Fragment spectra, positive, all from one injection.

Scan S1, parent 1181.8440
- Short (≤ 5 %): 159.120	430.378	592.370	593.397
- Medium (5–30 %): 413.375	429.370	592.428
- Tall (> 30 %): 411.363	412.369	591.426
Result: Ion formula C70H117O14+; adduct and structure open. Class: Steroids and steroid derivatives. (p = 0.92). It comes off at 7.2 min.
Peak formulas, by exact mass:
  411.363: C29H47O+
Ranked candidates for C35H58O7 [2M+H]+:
  CCC(CCC(C)C1CCC2C3C(=O)C=C4CC(OC5OC(CO)C(O)C(O)C5O)CCC4(C)C3CCC12C)C(C)C 30%
  something else 70%

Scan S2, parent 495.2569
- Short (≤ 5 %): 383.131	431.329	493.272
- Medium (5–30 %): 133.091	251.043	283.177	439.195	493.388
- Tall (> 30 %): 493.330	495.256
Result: Unassigned. It comes off at 7.2 min.

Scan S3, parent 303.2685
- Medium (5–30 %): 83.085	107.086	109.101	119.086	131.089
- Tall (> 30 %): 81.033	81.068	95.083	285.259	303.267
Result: Ion formula C21H35O+; adduct and structure open. (p = 1.00). It comes off at 7.2 min.
Peak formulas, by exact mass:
  303.267: C21H35O+ precursor
  285.259: C21H33+
  119.086: C9H11+
  109.101: C8H13+
  107.086: C8H11+
  81.033: C5H5O+

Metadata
Sample origin: Homo sapiens
MS platform: maXis
Material: feces
Data set: Danone fermentation study
Repository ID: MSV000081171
